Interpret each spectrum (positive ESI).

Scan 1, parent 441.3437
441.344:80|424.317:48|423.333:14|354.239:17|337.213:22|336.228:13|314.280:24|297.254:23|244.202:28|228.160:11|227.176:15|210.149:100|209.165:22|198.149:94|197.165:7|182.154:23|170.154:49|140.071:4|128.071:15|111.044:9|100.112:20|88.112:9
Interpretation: C23H45N4O4+; most likely C23H44N4O4 as [M+H]+. No structure assigned. Eluted at 5.9 min.
Peak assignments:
  88.112 C5H14N+
  100.112 C6H14N+
  111.044 C6H7O2+
  128.071 C6H10NO2+
  140.071 C7H10NO2+
  170.154 C10H20NO+
  182.154 C11H20NO+
  197.165 C11H21N2O+
  198.149 C11H20NO2+
  209.165 C12H21N2O+
  210.149 C12H20NO2+
  227.176 C12H23N2O2+
  228.160 C12H22NO3+
  244.202 C12H26N3O2+
  297.254 C17H33N2O2+
  314.280 C17H36N3O2+
  354.239 C18H32N3O4+ (C5H13N lost)
  423.333 C23H43N4O3+ (H2O lost)
  424.317 C23H42N3O4+ (NH3 lost)
  441.344 C23H45N4O4+ (precursor)

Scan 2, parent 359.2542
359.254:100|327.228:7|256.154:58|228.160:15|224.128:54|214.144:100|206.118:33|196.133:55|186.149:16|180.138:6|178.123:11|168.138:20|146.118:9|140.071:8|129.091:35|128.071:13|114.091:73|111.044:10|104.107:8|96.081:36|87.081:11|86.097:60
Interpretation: C18H35N2O5+; most likely C18H34N2O5 as [M+H]+. No structure assigned. Likely class: Fatty Acyls. Eluted at 5.0 min.
Peak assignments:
  86.097 C5H12N+
  87.081 C5H11O+
  96.081 C6H10N+
  104.107 C5H14NO+
  111.044 C6H7O2+
  114.091 C6H12NO+
  128.071 C6H10NO2+
  129.091 C7H13O2+
  140.071 C7H10NO2+
  146.118 C7H16NO2+
  168.138 C10H18NO+
  178.123 C11H16NO+
  180.138 C11H18NO+
  186.149 C10H20NO2+
  196.133 C11H18NO2+
  214.144 C11H20NO3+
  228.160 C12H22NO3+
  256.154 C13H22NO4+
  327.228 C17H31N2O4+ (CH4O lost)
  359.254 C18H35N2O5+ (precursor)

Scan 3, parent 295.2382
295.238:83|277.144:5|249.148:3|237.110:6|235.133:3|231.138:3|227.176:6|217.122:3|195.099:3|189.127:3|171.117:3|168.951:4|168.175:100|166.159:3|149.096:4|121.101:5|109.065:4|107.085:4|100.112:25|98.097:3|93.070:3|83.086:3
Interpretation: Composition C17H31N2O2+; not identified further. Eluted at 6.8 min.
Peak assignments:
  100.112 C6H14N+
  107.085 C8H11+
  109.065 C7H9O+
  121.101 C9H13+
  168.175 C11H22N+
  227.176 C12H23N2O2+ (C5H8 lost)
  295.238 C17H31N2O2+ (precursor)

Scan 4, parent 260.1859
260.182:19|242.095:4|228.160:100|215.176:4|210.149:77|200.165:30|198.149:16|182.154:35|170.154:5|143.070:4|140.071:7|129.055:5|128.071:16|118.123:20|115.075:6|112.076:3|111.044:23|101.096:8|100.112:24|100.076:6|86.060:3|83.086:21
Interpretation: Composition C13H26NO4+; not identified further. Likely class: Fatty Acyls. Eluted at 4.8 min.
Peak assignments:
  83.086 C6H11+
  100.076 C5H10NO+
  100.112 C6H14N+
  101.096 C6H13O+
  111.044 C6H7O2+
  115.075 C6H11O2+
  118.123 C6H16NO+
  128.071 C6H10NO2+
  129.055 C6H9O3+
  140.071 C7H10NO2+
  143.070 C7H11O3+
  170.154 C10H20NO+ (C3H6O3 lost)
  182.154 C11H20NO+ (C2H6O3 lost)
  198.149 C11H20NO2+ (C2H6O2 lost)
  200.165 C11H22NO2+ (C2H4O2 lost)
  210.149 C12H20NO2+ (CH6O2 lost)
  228.160 C12H22NO3+ (CH4O lost)

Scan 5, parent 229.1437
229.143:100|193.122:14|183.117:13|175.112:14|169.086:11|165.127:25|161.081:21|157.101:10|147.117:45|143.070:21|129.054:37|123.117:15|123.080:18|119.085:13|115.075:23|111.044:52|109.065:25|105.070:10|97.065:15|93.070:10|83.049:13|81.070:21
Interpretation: C12H21O4+; most likely C12H20O4 as [M+H]+. No structure assigned. Eluted at 6.9 min.
Peak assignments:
  81.070 C6H9+
  83.049 C5H7O+
  93.070 C7H9+
  97.065 C6H9O+
  105.070 C8H9+
  109.065 C7H9O+
  111.044 C6H7O2+
  115.075 C6H11O2+
  119.085 C9H11+
  123.080 C8H11O+
  123.117 C9H15+
  129.054 C6H9O3+
  143.070 C7H11O3+ (C5H10O lost)
  147.117 C11H15+ (CH6O4 lost)
  157.101 C12H13+ (H8O4 lost)
  161.081 C7H13O4+ (C5H8 lost)
  165.127 C11H17O+ (CH2O2 + H2O lost)
  169.086 C9H13O3+ (C3H8O lost)
  175.112 C12H15O+ (3 H2O lost)
  193.122 C12H17O2+ (2 H2O lost)
  229.143 C12H21O4+ (precursor)

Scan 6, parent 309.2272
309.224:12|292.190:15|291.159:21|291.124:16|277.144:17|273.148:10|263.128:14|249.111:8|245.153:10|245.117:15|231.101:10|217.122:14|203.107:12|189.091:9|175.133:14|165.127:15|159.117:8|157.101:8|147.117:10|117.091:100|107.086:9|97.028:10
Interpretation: C15H33O6+; most likely C15H32O6 as [M+H]+. No structure assigned. Eluted at 5.5 min.
Peak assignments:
  97.028 C5H5O2+
  107.086 C8H11+
  117.091 C6H13O2+
  147.117 C11H15+
  157.101 C12H13+
  159.117 C12H15+
  165.127 C11H17O+
  175.133 C9H19O3+
  309.224 C15H33O6+ (precursor)

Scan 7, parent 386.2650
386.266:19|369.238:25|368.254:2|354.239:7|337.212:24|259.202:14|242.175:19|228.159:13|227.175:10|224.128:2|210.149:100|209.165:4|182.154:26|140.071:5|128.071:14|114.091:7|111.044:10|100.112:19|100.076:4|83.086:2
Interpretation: C19H36N3O5+; most likely C19H35N3O5 as [M+H]+. No structure assigned. Eluted at 4.8 min.
Peak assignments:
  100.076 C5H10NO+
  100.112 C6H14N+
  111.044 C6H7O2+
  114.091 C6H12NO+
  128.071 C6H10NO2+
  140.071 C7H10NO2+
  182.154 C11H20NO+
  209.165 C12H21N2O+
  210.149 C12H20NO2+
  227.175 C12H23N2O2+
  228.159 C12H22NO3+
  242.175 C13H24NO3+
  259.202 C13H27N2O3+
  337.212 C18H29N2O4+ (CH7NO lost)
  354.239 C18H32N3O4+ (CH4O lost)
  369.238 C19H33N2O5+ (NH3 lost)
  386.266 C19H36N3O5+ (precursor)

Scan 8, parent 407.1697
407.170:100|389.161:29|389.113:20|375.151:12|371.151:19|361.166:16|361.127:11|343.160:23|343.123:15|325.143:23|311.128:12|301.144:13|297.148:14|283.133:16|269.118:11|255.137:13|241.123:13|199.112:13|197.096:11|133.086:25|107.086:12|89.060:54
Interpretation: C21H27O8+; most likely C21H26O8 as [M+H]+. No structure assigned. Eluted at 5.2 min.
Chance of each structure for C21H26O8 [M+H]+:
  C=C1C(O)C2(O)OCC34C(CC5C(C)=CC(=O)C(O)C5(C)C23)OC(=O)C(OC)C14, p=5%
  CC1=CC(=O)C(O)C2(C)C1CC1OC(=O)CC3(O)C4(C)OCC13C2C(=CO)C4O, p=5%
  Ailantinol A, COC(=O)C(C)C1CC(=O)OC2CC3C(C)=CC(=O)C(O)C3(C)C3C(=O)OCC213, p=4%
  not listed, p=86%
Peak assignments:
  89.060 C4H9O2+
  107.086 C8H11+
  133.086 C6H13O3+
  197.096 C14H13O+
  199.112 C14H15O+
  241.123 C16H17O2+
  255.137 C17H19O2+
  269.118 C17H17O3+
  283.133 C18H19O3+
  297.148 C19H21O3+
  301.144 C18H21O4+
  311.128 C19H19O4+ (C2H8O4 lost)
  325.143 C20H21O4+ (CH6O4 lost)
  361.127 C19H21O7+ (C2H6O lost)
  407.170 C21H27O8+ (precursor)

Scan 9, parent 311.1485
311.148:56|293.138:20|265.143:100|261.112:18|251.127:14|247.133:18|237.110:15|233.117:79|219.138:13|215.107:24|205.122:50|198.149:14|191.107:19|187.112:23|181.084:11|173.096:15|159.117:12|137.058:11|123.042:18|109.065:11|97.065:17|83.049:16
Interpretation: C16H23O6+; most likely C16H22O6 as [M+H]+. No structure assigned. Eluted at 6.5 min.
Peak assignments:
  83.049 C5H7O+
  97.065 C6H9O+
  109.065 C7H9O+
  159.117 C12H15+
  173.096 C12H13O+
  187.112 C13H15O+
  191.107 C12H15O2+
  205.122 C13H17O2+
  215.107 C14H15O2+ (C2H8O4 lost)
  219.138 C14H19O2+ (C2H4O4 lost)
  233.117 C14H17O3+ (C2H6O3 lost)
  247.133 C15H19O3+ (CH2O2 + H2O lost)
  251.127 C14H19O4+ (C2H4O2 lost)
  261.112 C15H17O4+ (CH6O2 lost)
  265.143 C15H21O4+ (CH2O2 lost)
  293.138 C16H21O5+ (H2O lost)
  311.148 C16H23O6+ (precursor)

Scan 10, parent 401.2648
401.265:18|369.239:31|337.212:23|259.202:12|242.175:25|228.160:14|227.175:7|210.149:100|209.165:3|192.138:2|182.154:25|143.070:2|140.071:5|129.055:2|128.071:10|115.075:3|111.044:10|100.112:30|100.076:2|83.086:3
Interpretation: C20H37N2O6+; most likely C20H36N2O6 as [M+H]+. No structure assigned. Likely class: Fatty Acyls. Eluted at 6.3 min.
Chance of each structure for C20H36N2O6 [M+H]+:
  COC(=O)CCCCC(=O)NCCCCCCNC(=O)CCCCC(=O)OC, p=24%
  O=C(O)CCCCCC(=O)NCCCCCCNC(=O)CCCCCC(=O)O, p=3%
  not listed, p=73%
Peak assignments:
  100.112 C6H14N+
  111.044 C6H7O2+
  128.071 C6H10NO2+
  140.071 C7H10NO2+
  182.154 C11H20NO+
  210.149 C12H20NO2+
  227.175 C12H23N2O2+
  228.160 C12H22NO3+
  242.175 C13H24NO3+
  259.202 C13H27N2O3+
  337.212 C18H29N2O4+ (C2H8O2 lost)
  369.239 C19H33N2O5+ (CH4O lost)
  401.265 C20H37N2O6+ (precursor)

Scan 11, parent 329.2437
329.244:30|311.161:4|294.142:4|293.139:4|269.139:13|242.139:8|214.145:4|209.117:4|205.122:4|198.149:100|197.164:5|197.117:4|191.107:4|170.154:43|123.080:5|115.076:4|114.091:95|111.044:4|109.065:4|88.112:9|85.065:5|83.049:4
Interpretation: C17H33N2O4+; most likely C17H32N2O4 as [M+H]+. No structure assigned. Likely class: Fatty Acyls. Eluted at 6.1 min.
Chance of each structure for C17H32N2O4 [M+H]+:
  CCCCCNC(=O)CCCCC(=O)NCCCCCC(=O)O (in silico), p=21%
  not listed, p=79%
Peak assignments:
  85.065 C5H9O+
  88.112 C5H14N+
  111.044 C6H7O2+
  114.091 C6H12NO+
  123.080 C8H11O+
  170.154 C10H20NO+
  197.117 C11H17O3+
  197.164 C11H21N2O+
  198.149 C11H20NO2+
  242.139 C12H20NO4+ (C5H13N lost)
  329.244 C17H33N2O4+ (precursor)

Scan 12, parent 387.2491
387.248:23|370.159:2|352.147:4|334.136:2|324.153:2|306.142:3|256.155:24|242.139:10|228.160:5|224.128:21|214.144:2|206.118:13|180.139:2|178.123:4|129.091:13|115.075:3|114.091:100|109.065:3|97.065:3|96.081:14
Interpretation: C19H35N2O6+; most likely C19H34N2O6 as [M+H]+. No structure assigned. Eluted at 5.5 min.
Peak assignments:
  96.081 C6H10N+
  114.091 C6H12NO+
  129.091 C7H13O2+
  206.118 C12H16NO2+
  224.128 C12H18NO3+
  228.160 C12H22NO3+
  242.139 C12H20NO4+
  256.155 C13H22NO4+
  387.248 C19H35N2O6+ (precursor)

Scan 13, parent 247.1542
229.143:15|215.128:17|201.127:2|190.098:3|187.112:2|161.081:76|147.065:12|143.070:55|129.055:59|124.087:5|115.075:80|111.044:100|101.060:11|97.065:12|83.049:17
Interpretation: C12H23O5+; most likely C12H22O5 as [M+H]+. No structure assigned. Eluted at 6.9 min.
Peak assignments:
  83.049 C5H7O+
  97.065 C6H9O+
  101.060 C5H9O2+
  111.044 C6H7O2+
  115.075 C6H11O2+
  129.055 C6H9O3+
  143.070 C7H11O3+
  147.065 C6H11O4+
  161.081 C7H13O4+ (C5H10O lost)
  215.128 C11H19O4+ (CH4O lost)
  229.143 C12H21O4+ (H2O lost)

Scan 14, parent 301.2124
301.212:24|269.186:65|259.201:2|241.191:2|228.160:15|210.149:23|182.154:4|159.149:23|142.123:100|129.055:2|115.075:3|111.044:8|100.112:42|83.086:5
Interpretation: C15H29N2O4+; most likely C15H28N2O4 as [M+H]+. No structure assigned. Likely class: Fatty Acyls. Eluted at 4.9 min.
Chance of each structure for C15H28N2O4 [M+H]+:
  CC(=O)NCCCCCCNC(=O)CCCCCC(=O)O (in silico), p=6%
  COC(=O)CCCCC(=O)NCCCCCCNC(C)=O (in silico), p=6%
  not listed, p=88%
Peak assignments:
  83.086 C6H11+
  100.112 C6H14N+
  111.044 C6H7O2+
  142.123 C8H16NO+
  159.149 C8H19N2O+
  210.149 C12H20NO2+ (C3H9NO2 lost)
  228.160 C12H22NO3+ (C3H7NO lost)
  269.186 C14H25N2O3+ (CH4O lost)
  301.212 C15H29N2O4+ (precursor)

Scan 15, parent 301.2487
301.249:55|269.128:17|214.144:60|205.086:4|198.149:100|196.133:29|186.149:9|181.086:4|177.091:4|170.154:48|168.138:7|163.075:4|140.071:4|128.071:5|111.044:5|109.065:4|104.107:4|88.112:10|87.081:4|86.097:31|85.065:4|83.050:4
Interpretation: C16H33N2O3+; most likely C16H32N2O3 as [M+H]+. No structure assigned. Likely class: Fatty Acyls. Eluted at 5.6 min.
Chance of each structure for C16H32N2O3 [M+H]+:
  CCCCCNC(=O)CCCCC(=O)NCCCCCO (in silico), p=18%
  not listed, p=82%
Peak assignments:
  86.097 C5H12N+
  88.112 C5H14N+
  111.044 C6H7O2+
  128.071 C6H10NO2+
  163.075 C10H11O2+
  168.138 C10H18NO+
  170.154 C10H20NO+
  186.149 C10H20NO2+
  198.149 C11H20NO2+
  214.144 C11H20NO3+ (C5H13N lost)
  301.249 C16H33N2O3+ (precursor)

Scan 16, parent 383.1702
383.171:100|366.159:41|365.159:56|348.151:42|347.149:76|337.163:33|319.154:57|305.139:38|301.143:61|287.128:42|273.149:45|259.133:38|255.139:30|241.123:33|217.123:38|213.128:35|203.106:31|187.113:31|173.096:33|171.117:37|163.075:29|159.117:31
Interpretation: Composition C19H27O8+; not identified further. Eluted at 5.9 min.
Peak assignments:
  159.117 C12H15+
  163.075 C10H11O2+
  171.117 C13H15+
  173.096 C12H13O+
  187.113 C13H15O+
  203.106 C13H15O2+
  213.128 C15H17O+
  217.123 C14H17O2+
  241.123 C16H17O2+
  259.133 C16H19O3+
  273.149 C17H21O3+
  287.128 C17H19O4+ (C2H8O4 lost)
  301.143 C18H21O4+ (CH6O4 lost)
  305.139 C17H21O5+ (C2H6O3 lost)
  319.154 C18H23O5+ (CH2O2 + H2O lost)
  347.149 C19H23O6+ (2 H2O lost)
  365.159 C19H25O7+ (H2O lost)
  383.171 C19H27O8+ (precursor)

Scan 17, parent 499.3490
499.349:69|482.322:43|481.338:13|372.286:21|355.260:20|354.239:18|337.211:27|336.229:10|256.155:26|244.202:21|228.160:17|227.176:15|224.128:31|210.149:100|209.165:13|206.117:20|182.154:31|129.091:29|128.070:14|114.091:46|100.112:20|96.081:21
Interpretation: C25H47N4O6+; most likely C25H46N4O6 as [M+H]+. No structure assigned. Likely class: Fatty Acyls. Eluted at 5.3 min.
Peak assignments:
  96.081 C6H10N+
  100.112 C6H14N+
  114.091 C6H12NO+
  128.070 C6H10NO2+
  129.091 C7H13O2+
  182.154 C11H20NO+
  206.117 C12H16NO2+
  209.165 C12H21N2O+
  210.149 C12H20NO2+
  224.128 C12H18NO3+
  227.176 C12H23N2O2+
  228.160 C12H22NO3+
  244.202 C12H26N3O2+
  256.155 C13H22NO4+
  336.229 C18H30N3O3+
  337.211 C18H29N2O4+
  354.239 C18H32N3O4+
  355.260 C19H35N2O4+
  372.286 C19H38N3O4+
  481.338 C25H45N4O5+ (H2O lost)
  482.322 C25H44N3O6+ (NH3 lost)
  499.349 C25H47N4O6+ (precursor)

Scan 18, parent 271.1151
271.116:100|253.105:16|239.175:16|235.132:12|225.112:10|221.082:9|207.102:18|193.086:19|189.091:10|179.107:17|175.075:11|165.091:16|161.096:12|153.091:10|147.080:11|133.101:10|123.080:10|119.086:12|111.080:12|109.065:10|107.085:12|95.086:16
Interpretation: C11H20NaO6+; most likely C11H20O6 as [M+Na]+. No structure assigned. Another ion of the same compound would help confirm this. Eluted at 4.8 min.
Peak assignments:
  95.086 C7H11+
  107.085 C8H11+
  109.065 C7H9O+
  111.080 C7H11O+
  119.086 C9H11+
  123.080 C8H11O+
  133.101 C10H13+
  147.080 C10H11O+
  153.091 C9H13O2+
  165.091 C10H13O2+
  175.075 C11H11O2+ (H9NaO4 lost)
  179.107 C11H15O2+ (H5NaO4 lost)
  193.086 C11H13O3+ (H7NaO3 lost)
  253.105 C11H18NaO5+ (H2O lost)
  271.116 C11H20NaO6+ (precursor)

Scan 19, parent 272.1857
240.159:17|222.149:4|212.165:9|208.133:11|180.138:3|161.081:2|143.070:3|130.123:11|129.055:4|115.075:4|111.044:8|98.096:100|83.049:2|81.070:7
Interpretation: C14H26NO4+; most likely C14H25NO4 as [M+H]+. No structure assigned. Likely class: Fatty Acyls. Eluted at 6.3 min.
Peak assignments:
  81.070 C6H9+
  98.096 C6H12N+
  111.044 C6H7O2+
  130.123 C7H16NO+
  208.133 C12H18NO2+ (C2H8O2 lost)
  212.165 C12H22NO2+ (C2H4O2 lost)
  222.149 C13H20NO2+ (CH6O2 lost)
  240.159 C13H22NO3+ (CH4O lost)

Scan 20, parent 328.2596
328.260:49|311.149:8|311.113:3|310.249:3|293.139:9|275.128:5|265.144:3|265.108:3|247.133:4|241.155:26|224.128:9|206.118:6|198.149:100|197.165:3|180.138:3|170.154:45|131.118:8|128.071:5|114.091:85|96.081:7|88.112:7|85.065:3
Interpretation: C17H34N3O3+; most likely C17H33N3O3 as [M+H]+. No structure assigned. Eluted at 5.4 min.
Peak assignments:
  88.112 C5H14N+
  96.081 C6H10N+
  114.091 C6H12NO+
  128.071 C6H10NO2+
  131.118 C6H15N2O+
  170.154 C10H20NO+
  198.149 C11H20NO2+
  241.155 C12H21N2O3+ (C5H13N lost)
  328.260 C17H34N3O3+ (precursor)

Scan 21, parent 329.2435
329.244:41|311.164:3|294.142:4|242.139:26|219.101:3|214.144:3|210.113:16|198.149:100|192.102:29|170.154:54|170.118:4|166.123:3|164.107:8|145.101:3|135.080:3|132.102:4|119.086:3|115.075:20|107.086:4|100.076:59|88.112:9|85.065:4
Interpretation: C17H33N2O4+; most likely C17H32N2O4 as [M+H]+. No structure assigned. Eluted at 6.8 min.
Peak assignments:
  88.112 C5H14N+
  100.076 C5H10NO+
  115.075 C6H11O2+
  164.107 C10H14NO+
  170.118 C9H16NO2+
  170.154 C10H20NO+
  198.149 C11H20NO2+
  242.139 C12H20NO4+ (C5H13N lost)
  329.244 C17H33N2O4+ (precursor)

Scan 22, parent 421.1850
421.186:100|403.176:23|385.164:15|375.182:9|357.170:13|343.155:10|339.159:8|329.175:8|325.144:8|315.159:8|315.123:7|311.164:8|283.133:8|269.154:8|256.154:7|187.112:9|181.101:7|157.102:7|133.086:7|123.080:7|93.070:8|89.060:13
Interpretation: Tentative composition C22H29O8+. Eluted at 5.9 min.
Peak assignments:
  89.060 C4H9O2+
  93.070 C7H9+
  123.080 C8H11O+
  133.086 C6H13O3+
  157.102 C12H13+
  181.101 C14H13+
  187.112 C13H15O+
  269.154 C18H21O2+
  283.133 C18H19O3+
  311.164 C20H23O3+
  315.123 C18H19O5+
  315.159 C19H23O4+
  325.144 C20H21O4+ (C2H8O4 lost)
  329.175 C20H25O4+ (C2H4O4 lost)
  339.159 C21H23O4+ (CH6O4 lost)
  343.155 C20H23O5+ (C2H6O3 lost)
  357.170 C21H25O5+ (CH2O2 + H2O lost)
  385.164 C22H25O6+ (2 H2O lost)
  403.176 C22H27O7+ (H2O lost)
  421.186 C22H29O8+ (precursor)

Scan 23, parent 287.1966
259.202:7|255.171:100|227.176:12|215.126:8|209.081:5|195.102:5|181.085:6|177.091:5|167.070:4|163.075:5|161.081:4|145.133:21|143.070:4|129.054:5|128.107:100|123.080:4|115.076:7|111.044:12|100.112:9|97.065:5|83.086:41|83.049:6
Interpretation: Composition C14H27N2O4+; not identified further. Eluted at 4.8 min.
Peak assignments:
  83.049 C5H7O+
  83.086 C6H11+
  97.065 C6H9O+
  100.112 C6H14N+
  111.044 C6H7O2+
  115.076 C6H11O2+
  123.080 C8H11O+
  128.107 C7H14NO+
  129.054 C6H9O3+
  143.070 C7H11O3+
  145.133 C7H17N2O+
  161.081 C7H13O4+
  177.091 C11H13O2+
  195.102 C11H15O3+ (C3H12N2O lost)
  227.176 C12H23N2O2+ (C2H4O2 lost)
  255.171 C13H23N2O3+ (CH4O lost)
  259.202 C13H27N2O3+ (CO lost)

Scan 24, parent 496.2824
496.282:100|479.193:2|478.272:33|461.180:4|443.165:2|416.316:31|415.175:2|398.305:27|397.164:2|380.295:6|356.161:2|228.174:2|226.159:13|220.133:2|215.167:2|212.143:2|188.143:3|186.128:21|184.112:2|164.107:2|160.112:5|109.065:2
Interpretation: Formula only (level 4): ion C26H43NO6P+; adduct uncertain. Eluted at 5.6 min.
Peak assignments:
  109.065 C7H9O+
  160.112 C11H14N+
  164.107 C10H14NO+
  184.112 C13H14N+
  186.128 C13H16N+
  188.143 C13H18N+
  212.143 C15H18N+
  220.133 C13H18NO2+
  226.159 C16H20N+
  356.161 C17H27NO5P+
  398.305 C26H40NO2+ (H3PO4 lost)
  416.316 C26H42NO3+ (HPO3 lost)
  478.272 C26H41NO5P+ (H2O lost)
  496.282 C26H43NO6P+ (precursor)

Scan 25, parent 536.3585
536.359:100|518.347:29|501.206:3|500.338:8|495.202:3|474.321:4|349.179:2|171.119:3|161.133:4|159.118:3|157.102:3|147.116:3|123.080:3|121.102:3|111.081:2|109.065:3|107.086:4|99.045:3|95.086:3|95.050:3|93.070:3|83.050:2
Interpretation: Composition C30H50NO7+; not identified further. Eluted at 6.7 min.
Peak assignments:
  83.050 C5H7O+
  93.070 C7H9+
  95.050 C6H7O+
  95.086 C7H11+
  99.045 C5H7O2+
  107.086 C8H11+
  109.065 C7H9O+
  111.081 C7H11O+
  121.102 C9H13+
  123.080 C8H11O+
  147.116 C11H15+
  157.102 C12H13+
  161.133 C12H17+
  474.321 C28H44NO5+ (C2H6O2 lost)
  500.338 C30H46NO5+ (2 H2O lost)
  518.347 C30H48NO6+ (H2O lost)
  536.359 C30H50NO7+ (precursor)

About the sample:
Source given for the study: environmental samples
Mass spectrometer: Q Exactive
Preparation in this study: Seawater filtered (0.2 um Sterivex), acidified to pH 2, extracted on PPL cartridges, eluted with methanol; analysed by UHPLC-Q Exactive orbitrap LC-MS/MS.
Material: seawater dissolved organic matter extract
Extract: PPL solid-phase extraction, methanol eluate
Setting: dark incubation experiment
Title: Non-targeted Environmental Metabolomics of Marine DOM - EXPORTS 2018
